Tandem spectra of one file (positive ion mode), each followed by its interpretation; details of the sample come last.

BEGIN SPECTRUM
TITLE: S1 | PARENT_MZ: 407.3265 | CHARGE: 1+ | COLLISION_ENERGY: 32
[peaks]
72.081; 10 (C4H10N+)
162.129; 2 (C11H16N+)
204.139; 1
222.150; 3
236.164; 3 (C14H22NO2+)
318.240; 3
336.253; 38 (C20H34NO3+ (loss of C4H9N))
389.195; 5
390.300; 21 (C24H40NO3+ (loss of NH3))
407.328; 100 (C24H43N2O3+ (precursor))
END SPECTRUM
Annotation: Composition C24H43N2O3+; not identified further. RT 503 s.

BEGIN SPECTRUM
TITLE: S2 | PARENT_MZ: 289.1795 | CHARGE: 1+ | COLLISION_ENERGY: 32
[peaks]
95.086; 14 (C7H11+)
117.070; 17 (C9H9+)
131.086; 26 (C10H11+)
145.102; 15 (C11H13+)
225.164; 22 (C17H21+ (loss of CH2O2 + H2O))
231.138; 14
243.177; 18
253.159; 17 (C18H21O+ (loss of 2 H2O))
271.169; 91 (C18H23O2+ (loss of H2O))
289.180; 100 (C18H25O3+ (precursor))
END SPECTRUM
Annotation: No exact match. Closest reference: 3,8,12,16-tetramethyl-7,18-dioxatricyclo[13.3.0.06,8]octadeca-2,11,15-trien-17-one, CC1=CCCC2(C)OC2CCC(C)=CC2OC(=O)C(C)=C2CC1 ([M+H]+ 317.2111), shifted by -28.0313 (-C2H4). Ion C18H25O3+, neutral C18H24O3. The link is tentative. RT 504 s.

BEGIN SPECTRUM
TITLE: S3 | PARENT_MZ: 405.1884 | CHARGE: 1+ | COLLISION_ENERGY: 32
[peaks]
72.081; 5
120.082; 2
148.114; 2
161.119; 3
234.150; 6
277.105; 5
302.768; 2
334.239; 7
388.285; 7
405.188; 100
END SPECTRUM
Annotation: No confident match or formula. RT 505 s.

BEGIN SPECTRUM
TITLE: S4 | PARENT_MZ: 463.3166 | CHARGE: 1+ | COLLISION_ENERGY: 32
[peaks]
84.045; 6 (C4H6NO+)
84.081; 17 (C5H10N+)
86.096; 3 (C5H12N+)
110.072; 6
334.241; 7 (C23H30N2+•)
418.298; 5
419.326; 18 (C25H43N2O3+ (loss of CO2))
445.299; 5
446.289; 5 (C26H40NO5+ (loss of NH3))
463.318; 100 (C26H43N2O5+ (precursor))
END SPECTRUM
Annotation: Tentative composition C26H43N2O5+. RT 505 s.

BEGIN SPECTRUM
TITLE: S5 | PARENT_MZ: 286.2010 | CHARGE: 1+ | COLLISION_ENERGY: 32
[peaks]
60.081; 8 (C3H10N+)
85.028; 100 (C4H5O2+)
99.045; 7 (C5H7O2+)
125.096; 9 (C8H13O+)
152.057; 4
220.885; 5
227.127; 24 (C12H19O4+ (loss of C3H9N))
257.881; 3
286.201; 91 (C15H28NO4+ (precursor))
END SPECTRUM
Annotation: [M+H]+ of CAR 8:1, C15H27NO4 (rule-based lipid annotation). RT 506 s.

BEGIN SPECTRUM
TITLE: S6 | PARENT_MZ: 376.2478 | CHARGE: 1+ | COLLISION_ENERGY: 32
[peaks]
116.071; 3 (C5H10NO2+)
125.083; 2
151.099; 6 (C9H13NO+•)
164.107; 10 (C10H14NO+)
176.107; 4 (C11H14NO+)
177.115; 2
190.123; 3 (C12H16NO+)
191.130; 3 (C12H17NO+•)
249.173; 6 (C15H23NO2+•)
376.248; 100 (C22H34NO4+ (precursor))
END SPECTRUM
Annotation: Composition C22H34NO4+; not identified further. RT 507 s.

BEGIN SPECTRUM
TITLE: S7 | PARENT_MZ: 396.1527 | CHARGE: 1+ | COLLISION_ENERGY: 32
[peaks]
99.046; 1
110.072; 1
138.053; 13 (C5H9NNaO2+)
152.032; 1
253.096; 1
266.177; 1
281.090; 5 (C14H14N2NaO3+)
299.100; 24 (C14H16N2NaO4+ (loss of C5H7NO))
378.266; 2
396.155; 100 (C19H23N3NaO5+ (precursor))
END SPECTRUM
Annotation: Likely formula C19H23N3O5 ([M+Na]+, ion C19H23N3NaO5+). RT 507 s.
Possible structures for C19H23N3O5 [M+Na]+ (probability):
- O=C1CCC(C(=O)NC(Cc2ccccc2)C(=O)N2CCCC2C(=O)O)N1: 0.48
- CC(C)CC(C(=O)N1CCCC1C(=O)O)n1c(O)nc2ccccc2c1=O: 0.05
- none of these: 0.47

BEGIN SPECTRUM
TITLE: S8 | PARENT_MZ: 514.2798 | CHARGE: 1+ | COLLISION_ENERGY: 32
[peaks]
81.070; 15 (C6H9+)
99.080; 6 (C6H11O+)
108.081; 19 (C7H10N+)
164.070; 5 (C9H10NO2+)
233.141; 5
271.120; 5
352.190; 7 (C22H26NO3+)
398.196; 48 (C23H28NO5+)
496.268; 5 (C29H38NO6+ (loss of H2O))
514.280; 100 (C29H40NO7+ (precursor))
END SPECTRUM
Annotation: Tentative composition C29H40NO7+. RT 507 s.

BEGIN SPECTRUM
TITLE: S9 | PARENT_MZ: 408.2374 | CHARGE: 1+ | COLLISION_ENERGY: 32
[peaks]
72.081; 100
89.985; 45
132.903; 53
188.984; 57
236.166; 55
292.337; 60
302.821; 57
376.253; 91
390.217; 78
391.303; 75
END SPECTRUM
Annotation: Not annotated. RT 510 s.

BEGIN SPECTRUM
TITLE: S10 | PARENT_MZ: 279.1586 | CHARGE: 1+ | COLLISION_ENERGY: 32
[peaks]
69.070; 14 (C5H9+)
135.081; 14 (C9H11O+)
149.023; 12 (C8H5O3+)
163.076; 15 (C10H11O2+)
165.091; 34 (C10H13O2+)
215.143; 11 (C15H19O+ (loss of CH2O2 + H2O))
233.154; 15 (C15H21O2+ (loss of CH2O2))
243.138; 37 (C16H19O2+ (loss of 2 H2O))
261.148; 100 (C16H21O3+ (loss of H2O))
279.161; 14 (C16H23O4+ (precursor))
END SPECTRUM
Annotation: Likely formula C16H22O4 ([M+H]+, ion C16H23O4+). RT 510 s.
Possible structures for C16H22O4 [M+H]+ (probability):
- 7-oxobrefeldin A, CC1CCCC=CC2CC(=O)CC2C(O)C=CC(=O)O1: 0.06
- CC1=C(C)C(=O)C(CCCCCCC(=O)O)=C(C)C1=O: 0.05
- none of these: 0.89

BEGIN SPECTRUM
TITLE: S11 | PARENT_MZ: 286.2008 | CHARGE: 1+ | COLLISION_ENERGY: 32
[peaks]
60.081; 9 (C3H10N+)
85.028; 100 (C4H5O2+)
97.102; 3
125.096; 5 (C8H13O+)
144.102; 3
144.956; 2
183.034; 2
227.128; 15 (C12H19O4+ (loss of C3H9N))
286.201; 79 (C15H28NO4+ (precursor))
END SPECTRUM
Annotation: Composition C15H28NO4+; not identified further. Likely class: Fatty Acyls. RT 511 s.

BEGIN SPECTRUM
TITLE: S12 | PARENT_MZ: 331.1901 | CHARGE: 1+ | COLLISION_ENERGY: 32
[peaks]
69.070; 25 (C5H9+)
197.098; 16
199.113; 25
201.093; 23
217.122; 23 (C14H17O2+)
267.174; 16 (C19H23O+ (loss of CH2O2 + H2O))
285.185; 21 (C19H25O2+ (loss of CH2O2))
295.173; 28
313.181; 100 (C20H25O3+ (loss of H2O))
331.191; 98 (C20H27O4+ (precursor))
END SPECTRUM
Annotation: Composition C20H27O4+; not identified further. RT 511 s.

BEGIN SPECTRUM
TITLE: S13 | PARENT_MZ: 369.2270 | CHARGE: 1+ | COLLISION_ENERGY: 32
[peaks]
81.070; 53 (C6H9+)
107.085; 51 (C8H11+)
131.086; 51 (C10H11+)
135.117; 53 (C10H15+)
145.102; 56 (C11H13+)
147.117; 92 (C11H15+)
161.132; 58 (C12H17+)
297.186; 90
315.194; 88
333.206; 100 (C20H29O4+ (loss of 2 H2O))
END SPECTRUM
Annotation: Composition C20H33O6+; not identified further. RT 511 s.

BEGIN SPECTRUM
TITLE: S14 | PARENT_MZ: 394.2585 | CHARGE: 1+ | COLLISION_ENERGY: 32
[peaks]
83.085; 2 (C6H11+)
93.070; 3 (C7H9+)
111.080; 2 (C7H11O+)
139.099; 2
152.108; 3 (C9H14NO+)
216.096; 1
266.176; 7 (C15H24NO3+)
302.814; 2
376.248; 3 (C22H34NO4+ (loss of H2O))
394.259; 100 (C22H36NO5+ (precursor))
END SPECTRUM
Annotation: Composition C22H36NO5+; not identified further. RT 511 s.

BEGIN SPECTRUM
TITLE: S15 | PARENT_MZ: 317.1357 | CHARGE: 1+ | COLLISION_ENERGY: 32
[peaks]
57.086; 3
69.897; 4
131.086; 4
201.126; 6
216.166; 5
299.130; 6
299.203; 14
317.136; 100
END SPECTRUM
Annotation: No annotation. RT 511 s.

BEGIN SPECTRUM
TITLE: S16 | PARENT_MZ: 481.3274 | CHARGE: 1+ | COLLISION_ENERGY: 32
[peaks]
60.045; 10 (C2H6NO+)
84.081; 48 (C5H10N+)
86.097; 10 (C5H12N+)
110.072; 31
129.103; 39 (C6H13N2O+)
130.086; 16 (C6H12NO2+)
147.114; 16 (C6H15N2O2+)
201.126; 7
299.202; 13
463.317; 100 (C26H43N2O5+ (loss of H2O))
END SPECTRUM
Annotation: Composition C26H45N2O6+; not identified further. RT 512 s.

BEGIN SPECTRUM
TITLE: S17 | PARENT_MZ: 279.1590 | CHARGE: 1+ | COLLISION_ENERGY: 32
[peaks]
81.070; 10 (C6H9+)
84.960; 17
149.023; 100 (C8H5O3+)
158.927; 10
208.886; 23
232.928; 12
233.070; 16
236.880; 11
243.138; 17 (C16H19O2+ (loss of 2 H2O))
261.149; 44 (C16H21O3+ (loss of H2O))
END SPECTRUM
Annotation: Composition C16H23O4+; not identified further. Likely class: Benzene and substituted derivatives. RT 514 s.
Possible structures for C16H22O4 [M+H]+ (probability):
- Dibutyl phthalate, CCCCOC(=O)c1ccccc1C(=O)OCCCC: 0.22
- Diisobutyl phthalate, CC(C)COC(=O)c1ccccc1C(=O)OCC(C)C: 0.05
- none of these: 0.73

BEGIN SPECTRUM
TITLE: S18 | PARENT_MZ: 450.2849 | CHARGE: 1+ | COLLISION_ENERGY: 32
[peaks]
50.029; 2
81.070; 8 (C6H9+)
162.128; 4 (C11H16N+)
206.118; 2 (C12H16NO2+)
207.126; 3 (C12H17NO2+•)
288.196; 6 (C18H26NO2+)
316.190; 9 (C19H26NO3+)
334.201; 32 (C19H28NO4+)
432.273; 6
450.285; 100 (C25H40NO6+ (precursor))
END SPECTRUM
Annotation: Tentative composition C25H40NO6+. RT 516 s.

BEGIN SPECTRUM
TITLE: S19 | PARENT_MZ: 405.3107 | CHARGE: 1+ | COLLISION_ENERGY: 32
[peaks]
72.081; 12 (C4H10N+)
108.081; 4 (C7H10N+)
148.112; 8 (C10H14N+)
160.113; 8 (C11H14N+)
161.120; 10 (C11H15N+•)
234.149; 24 (C14H20NO2+)
288.194; 5
334.238; 19 (C20H32NO3+ (loss of C4H9N))
388.284; 19 (C24H38NO3+ (loss of NH3))
405.310; 100 (C24H41N2O3+ (precursor))
END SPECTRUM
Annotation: Composition C24H41N2O3+; not identified further. RT 517 s.

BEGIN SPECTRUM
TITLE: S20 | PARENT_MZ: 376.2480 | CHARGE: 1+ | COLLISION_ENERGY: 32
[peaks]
151.099; 5 (C9H13NO+•)
162.091; 2 (C10H12NO+)
164.107; 12 (C10H14NO+)
176.107; 6 (C11H14NO+)
177.115; 7
190.122; 6 (C12H16NO+)
191.131; 2 (C12H17NO+•)
206.154; 2 (C13H20NO+)
249.172; 8 (C15H23NO2+•)
376.249; 100 (C22H34NO4+ (precursor))
END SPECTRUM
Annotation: Composition C22H34NO4+; not identified further. RT 520 s.

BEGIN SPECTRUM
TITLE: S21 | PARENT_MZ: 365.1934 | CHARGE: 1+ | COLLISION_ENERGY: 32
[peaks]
53.028; 1
129.105; 1
218.868; 2
223.159; 1
318.922; 1
329.173; 4
336.928; 3
347.183; 12 (C18H28NaO5+ (loss of H2O))
365.194; 100 (C18H30NaO6+ (precursor))
END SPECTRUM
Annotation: Likely formula C18H30O6 ([M+Na]+, ion C18H30NaO6+). RT 521 s.
Possible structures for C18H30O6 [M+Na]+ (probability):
- 2,3-Dinor-6-keto-prostaglandin F1 a, CCCCCC(O)C=CC1C(O)CC(O)C1CC(=O)CCC(=O)O: 0.35
- 2,3-Dinor-TXB2 (LMFA03030003), CCCCCC(O)C=CC1OC(O)CC(O)C1CC=CCC(=O)O: 0.14
- CCCCCC(C=CC1C(O)CC(=O)C1CCCCC(=O)O)OO: 0.03
- none of these: 0.48

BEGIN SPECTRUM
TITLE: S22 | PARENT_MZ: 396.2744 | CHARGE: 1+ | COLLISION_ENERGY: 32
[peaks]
83.085; 1 (C6H11+)
93.070; 2 (C7H9+)
99.062; 1
111.081; 1 (C7H11O+)
218.755; 1
254.177; 1
268.190; 6 (C15H26NO3+)
336.252; 2
378.262; 3
396.275; 100 (C22H38NO5+ (precursor))
END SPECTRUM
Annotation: Composition C22H38NO5+; not identified further. RT 521 s.

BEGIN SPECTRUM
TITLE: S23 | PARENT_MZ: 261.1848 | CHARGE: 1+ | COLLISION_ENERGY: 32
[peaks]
84.960; 18
91.054; 14 (C7H7+)
93.071; 12
105.070; 15 (C8H9+)
119.086; 22 (C9H11+)
131.085; 14 (C10H11+)
133.101; 38 (C10H13+)
135.013; 14
145.101; 18 (C11H13+)
261.186; 100 (C17H25O2+ (precursor))
END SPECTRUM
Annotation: Composition C17H25O2+; not identified further. RT 521 s.

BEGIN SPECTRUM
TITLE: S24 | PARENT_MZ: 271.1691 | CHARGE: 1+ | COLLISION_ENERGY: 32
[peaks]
131.085; 9 (C10H11+)
143.085; 9 (C11H11+)
155.086; 9 (C12H11+)
169.102; 11 (C13H13+)
183.117; 7 (C14H15+ (loss of C4H8O2))
211.149; 17 (C16H19+ (loss of C2H4O2))
225.166; 12
253.160; 12
256.907; 9
271.169; 100 (C18H23O2+ (precursor))
END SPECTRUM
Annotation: Composition C18H23O2+; not identified further. RT 521 s.

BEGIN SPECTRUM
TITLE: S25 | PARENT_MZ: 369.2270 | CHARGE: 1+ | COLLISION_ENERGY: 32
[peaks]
81.070; 54 (C6H9+)
95.085; 40 (C7H11+)
119.087; 45
145.102; 41 (C11H13+)
147.117; 43 (C11H15+)
161.134; 43
271.168; 35
297.185; 74 (C20H25O2+ (loss of H8O4))
315.193; 84
333.206; 100 (C20H29O4+ (loss of 2 H2O))
END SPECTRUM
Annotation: Composition C20H33O6+; not identified further. RT 522 s.

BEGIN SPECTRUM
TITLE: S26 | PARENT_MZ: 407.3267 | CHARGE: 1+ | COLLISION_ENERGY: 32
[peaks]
72.081; 14 (C4H10N+)
161.120; 4 (C11H15N+•)
218.154; 6 (C14H20NO+)
236.165; 27 (C14H22NO2+)
290.211; 13 (C18H28NO2+)
307.239; 3 (C18H31N2O2+)
318.242; 3
336.253; 18 (C20H34NO3+ (loss of C4H9N))
390.301; 27 (C24H40NO3+ (loss of NH3))
407.326; 100 (C24H43N2O3+ (precursor))
END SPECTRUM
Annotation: Composition C24H43N2O3+; not identified further. RT 522 s.

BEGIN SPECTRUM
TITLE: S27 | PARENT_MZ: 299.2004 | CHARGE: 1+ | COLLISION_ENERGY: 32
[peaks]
129.070; 6 (C10H9+)
143.086; 11 (C11H11+)
157.101; 11 (C12H13+)
171.117; 28 (C13H15+)
183.118; 13 (C14H15+)
185.132; 12 (C14H17+)
281.053; 9
281.189; 17 (C20H25O+ (loss of H2O))
283.039; 8
299.201; 100 (C20H27O2+ (precursor))
END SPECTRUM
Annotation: Composition C20H27O2+; not identified further. RT 524 s.
Possible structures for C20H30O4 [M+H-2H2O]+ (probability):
- Prostaglandin J2, CCCCCC(O)C=CC1C(=O)C=CC1CC=CCCCC(=O)O: 0.12
- none of these: 0.88

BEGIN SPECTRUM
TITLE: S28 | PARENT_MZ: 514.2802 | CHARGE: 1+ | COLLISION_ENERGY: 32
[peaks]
81.070; 5 (C6H9+)
107.049; 5 (C7H7O+)
119.085; 5 (C9H11+)
160.076; 8 (C10H10NO+)
188.071; 15 (C11H10NO2+)
206.082; 5 (C11H12NO3+)
208.095; 5
234.076; 34 (C12H12NO4+)
496.269; 20 (C29H38NO6+ (loss of H2O))
514.280; 100 (C29H40NO7+ (precursor))
END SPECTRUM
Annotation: Tentative composition C29H40NO7+. RT 525 s.

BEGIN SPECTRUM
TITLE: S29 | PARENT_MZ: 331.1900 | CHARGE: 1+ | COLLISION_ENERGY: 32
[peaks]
159.081; 13 (C11H11O+)
185.097; 16 (C13H13O+)
199.112; 13 (C14H15O+)
201.127; 12 (C14H17O+)
203.106; 12 (C13H15O2+)
217.123; 16 (C14H17O2+)
229.122; 13 (C15H17O2+)
295.169; 26 (C20H23O2+ (loss of 2 H2O))
313.180; 71 (C20H25O3+ (loss of H2O))
331.191; 100 (C20H27O4+ (precursor))
END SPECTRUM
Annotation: Composition C20H27O4+; not identified further. RT 525 s.

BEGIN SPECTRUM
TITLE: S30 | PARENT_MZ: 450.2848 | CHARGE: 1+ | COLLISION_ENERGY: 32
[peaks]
81.070; 7 (C6H9+)
124.076; 17 (C7H10NO+)
142.087; 7 (C7H12NO2+)
162.130; 4
170.081; 31 (C8H12NO3+)
288.194; 4
334.200; 14 (C19H28NO4+)
414.265; 4 (C25H36NO4+ (loss of 2 H2O))
432.276; 17 (C25H38NO5+ (loss of H2O))
450.285; 100 (C25H40NO6+ (precursor))
END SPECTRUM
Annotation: Composition C25H40NO6+; not identified further. RT 526 s.

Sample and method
Sample origin: Homo sapiens
Acquired on: Thermo Q Exactive HF-X Orbitrap
Sample metadata: material: seminal plasma; birth outcome: Not-live birth; clinical group: normal semen quality; chromatography: Reversed phase; Acquity UPLC HSS T3 C18 (100 x 2.1mm, 1.8um); seminal quality: NSQ
Study: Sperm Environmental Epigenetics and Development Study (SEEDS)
